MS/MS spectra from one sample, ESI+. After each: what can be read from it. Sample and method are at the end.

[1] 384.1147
[136.0610,14%] (C5H6N5+ protonated adenine), [162.0768,24%] (C7H8N5+), [188.0555,15%], [192.0508,17%] (C7H6N5O2+), [206.0664,12%] (C8H8N5O2+), [234.0614,15%] (C9H8N5O3+), [252.0718,100%] (C9H10N5O4+ from *n1cnc2c(NC(CC(=O)O)C(=O)O)ncnc21), [253.0747,10%]
Result: [M+H]+ of S-N6-succinyladenosine (C14H17N5O8); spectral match. O=C(O)CC(Nc1ncnc2c1ncn2C1OC(CO)C(O)C1O)C(=O)O. Compound class: Nucleosides, nucleotides, and analogues > Purine nucleosides. Elutes at 0.8 min.

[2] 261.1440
[84.0450,100%] (C4H6NO+), [84.0810,14%] (C5H10N+), [85.0481,5%], [86.0968,55%] (C5H12N+), [102.0551,22%] (C4H8NO2+), [110.0703,9%], [116.0714,7%], [120.0807,8%], [129.0667,5%], [129.1012,12%], [130.0865,14%] (C6H12NO2+), [132.1013,38%] (C6H14NO2+), [136.0775,6%], [141.0645,5%] (C6H9N2O2+), [147.1124,10%], [175.1186,13%], [197.1269,22%] (C10H17N2O2+ (CH2O2 + H2O lost)), [198.1305,5%]
Result: Likely formula C11H20N2O5 ([M+H]+, ion C11H21N2O5+). Likely class: Carboxylic acids and derivatives. (p = 0.96). Elutes at 0.8 min.
Structure candidates for C11H20N2O5 [M+H]+, most likely first: 0.50 Glu-Leu, CC(C)CC(NC(=O)C(N)CCC(=O)O)C(=O)O; 0.04 glutamylisoleucine, CCC(C)C(NC(=O)C(N)CCC(=O)O)C(=O)O; 0.46 other

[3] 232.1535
[84.0818,7%], [85.0290,100%] (C4H5O2+), [86.0323,5%], [86.0968,29%] (C5H12N+), [110.0707,11%], [120.0801,4%], [129.1020,4%], [130.0850,4%] (C6H12NO2+), [144.1019,13%] (C7H14NO2+ (C4H8O2 lost)), [173.0791,8%], [232.1532,6%] (C11H22NO4+ (precursor))
Result: Lipid: CAR 4:0 (C11H21NO4, [M+H]+). Elutes at 0.8 min.

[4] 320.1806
[74.0606,9%] (C3H8NO+), [86.0963,15%] (C5H12N+), [98.0600,14%] (C5H8NO+), [116.0701,100%] (C5H10NO2+), [117.0725,6%], [126.0545,8%] (C6H8NO2+), [132.1007,19%] (C6H14NO2+), [136.0746,9%] (C8H10NO+), [143.0807,20%] (C6H11N2O2+), [158.0978,14%], [159.0908,6%] (C10H11N2+), [161.0918,38%] (C6H13N2O3+), [169.1328,12%] (C9H17N2O+), [187.1433,14%] (C9H19N2O2+), [189.0862,6%] (C7H13N2O4+), [197.1273,8%] (C10H17N2O2+), [201.1221,7%] (C9H17N2O3+), [233.1504,18%]
Result: Likely formula C13H25N3O6 ([M+H]+, ion C13H26N3O6+). (p = 0.91). Elutes at 0.8 min.
Structure candidates for C13H25N3O6 [M+H]+, most likely first: 0.14 Ser-Thr-Ile, CCC(C)C(NC(=O)C(NC(=O)C(N)CO)C(C)O)C(=O)O; 0.10 Ser-Thr-Leu, CC(C)CC(NC(=O)C(NC(=O)C(N)CO)C(C)O)C(=O)O; 0.76 other

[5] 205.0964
[91.0542,6%] (C7H7+), [115.0536,20%] (C9H7+ (C2H6N2O2 lost)), [117.0580,14%], [118.0646,100%] (C8H8N+ from *c1c[nH]c2ccccc12), [119.0677,5%], [130.0643,20%] (C9H8N+ indolylmethyl (quinolinium)), [132.0799,31%] (C9H10N+ from *Cc1c[nH]c2ccccc12), [142.0644,24%] (C10H8N+ (CH5NO2 lost)), [143.0718,54%] (C10H9N+•), [144.0797,46%] (C10H10N+ (CH3NO2 lost)), [146.0593,91%] (C9H8NO+ (C2H5NO lost)), [147.0625,6%], [159.0910,16%] (C10H11N2+ tryptophan immonium), [170.0589,18%] (C11H8NO+ (H2O + NH3 lost)), [188.0695,13%] (C11H10NO2+ (NH3 lost))
Result: [M+H]+ of Tryptophan (C11H12N2O2); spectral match. NC(Cc1c[nH]c2ccccc12)C(=O)O. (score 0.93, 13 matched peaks). Elutes at 1.0 min.

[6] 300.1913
[70.0662,18%], [86.0967,21%] (C5H12N+), [110.0701,6%] (C5H8N3+), [116.0681,5%], [175.1193,4%], [185.1639,8%] (C10H21N2O+), [187.1064,100%] (C8H15N2O3+), [188.1086,8%], [203.1362,6%]
Result: Likely formula C14H25N3O4 ([M+H]+, ion C14H26N3O4+). (p = 0.98). Elutes at 1.0 min.
Structure candidates for C14H25N3O4 [M+H]+, most likely first: 0.06 Ile-Pro-Ala, CCC(C)C(N)C(=O)N1CCCC1C(=O)NC(C)C(=O)O; 0.04 Leu-Pro-Ala, CC(C)CC(N)C(=O)N1CCCC1C(=O)NC(C)C(=O)O; 0.90 other

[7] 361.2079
[72.0818,17%], [84.0441,22%] (C4H6NO+), [86.0973,23%], [101.0714,15%] (C4H9N2O+), [104.0542,16%], [127.0859,36%] (C6H11N2O+), [132.1032,30%], [133.0315,15%], [140.0699,100%] (C7H10NO2+), [141.1019,55%] (C7H13N2O+), [150.0559,20%], [167.0820,15%], [169.0963,43%] (C8H13N2O2+), [184.1069,43%] (C8H14N3O2+), [185.0918,48%] (C8H13N2O3+), [186.1231,73%] (C8H16N3O2+), [212.1034,16%] (C11H16O4+•), [343.1975,15%] (C15H27N4O5+ (H2O lost))
Result: Likely formula C15H28N4O6 ([M+H]+, ion C15H29N4O6+). (p = 0.93). Elutes at 1.0 min.

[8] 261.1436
[84.0449,100%] (C4H6NO+), [85.0481,5%], [86.0969,78%] (C5H12N+), [102.0557,6%], [114.0551,7%] (C5H8NO2+), [120.0804,12%], [130.0490,23%] (C5H8NO3+), [132.1020,22%] (C6H14NO2+), [136.0759,6%], [142.0488,31%] (C6H8NO3+), [152.1075,10%], [156.0636,6%], [169.0850,12%], [170.1161,5%] (C9H16NO2+ (C2H5NO3 lost)), [197.1279,4%] (C10H17N2O2+ (CH2O2 + H2O lost)), [198.1112,36%] (C10H16NO3+ (CH5NO2 lost)), [244.1182,13%]
Result: [M+H]+ of C11H20N2O5. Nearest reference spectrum gamma-Glutamylleucine, O=C(O)C(N)CCC(=O)NC(CC(C)C)C(=O)O; the fit is partial, so an isomer is as likely. Compound class: Organic acids and derivatives / Carboxylic acids and derivatives. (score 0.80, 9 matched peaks). Elutes at 1.2 min.

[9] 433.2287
[72.0813,9%] (C4H10N+), [102.0550,10%] (C4H8NO2+), [110.0710,14%] (C5H8N3+), [118.0846,7%], [126.0541,14%] (C6H8NO2+), [144.0658,8%] (C6H10NO3+), [154.0478,12%] (C5H6N4O2+•), [159.0927,13%], [171.0735,14%], [172.0607,7%] (C7H10NO4+), [175.1177,9%], [183.1124,9%] (C9H15N2O2+), [189.0864,100%] (C7H13N2O4+), [190.0912,11%], [199.0762,9%], [201.1247,11%] (C12H15N3+•), [217.0816,73%] (C8H13N2O5+), [217.1518,20%]
Result: Likely formula C18H32N4O8 ([M+H]+, ion C18H33N4O8+). (p = 0.92). Elutes at 1.4 min.
Structure candidates for C18H32N4O8 [M+H]+, most likely first: 0.18 CC(C)C(NC(=O)C(NC(=O)C(CCC(=O)O)NC(=O)C(N)CO)C(C)C)C(=O)O (in silico); 0.82 other

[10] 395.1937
[113.0726,7%], [120.0800,100%], [121.0835,8%], [131.0802,11%] (C5H11N2O2+), [141.0667,13%], [158.0933,4%], [159.0753,6%] (C6H11N2O3+), [186.0905,5%] (C12H12NO+), [221.1275,8%] (C12H17N2O2+), [237.1221,14%] (C12H17N2O3+), [288.1343,4%], [298.0999,17%]
Result: Likely formula C18H26N4O6 ([M+H]+, ion C18H27N4O6+). Likely class: Polypeptides. (p = 0.96). Elutes at 1.5 min.
Structure candidates for C18H26N4O6 [M+H]+, most likely first: 0.20 CC(NC(=O)C(Cc1ccccc1)NC(=O)C(NC(=O)CN)C(C)O)C(=O)O (in silico); 0.80 other

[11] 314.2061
[70.0658,34%] (C4H8N+), [84.0438,5%] (C4H6NO+), [84.0798,5%] (C5H10N+), [86.0951,7%] (C5H12N+), [102.0550,4%] (C4H8NO2+), [110.0708,16%] (C5H8N3+), [120.0788,6%], [129.1024,10%], [130.0807,6%], [136.0701,7%], [147.1133,7%], [157.0977,16%], [169.1334,7%] (C9H17N2O+), [175.1178,10%], [185.0910,9%] (C8H13N2O3+), [215.1384,100%] (C10H19N2O3+ (C5H9NO lost)), [216.1457,7%], [229.1542,48%] (C11H21N2O3+ (C4H7NO lost))
Result: Likely formula C15H27N3O4 ([M+H]+, ion C15H28N3O4+). (p = 0.98). Elutes at 1.5 min.
Structure candidates for C15H27N3O4 [M+H]+, most likely first: 0.22 Val-Pro-Val, CC(C)C(N)C(=O)N1CCCC1C(=O)NC(C(=O)O)C(C)C; 0.06 Pro-Val-Val, CC(C)C(NC(=O)C(NC(=O)C1CCCN1)C(C)C)C(=O)O; 0.72 other

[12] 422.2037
[102.0539,5%] (C4H8NO2+), [120.0800,100%], [121.0838,17%], [129.0643,5%], [147.0745,7%], [177.1013,13%] (C10H13N2O+), [191.1179,5%] (C11H15N2O+), [205.0969,7%] (C11H13N2O2+), [219.1142,4%], [276.1332,10%] (C14H18N3O3+)
Result: Likely formula C19H27N5O6 ([M+H]+, ion C19H28N5O6+). Likely class: Polypeptides. (p = 0.96). Elutes at 1.5 min.

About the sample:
Organism: Mus musculus
MS platform: impact
Sample: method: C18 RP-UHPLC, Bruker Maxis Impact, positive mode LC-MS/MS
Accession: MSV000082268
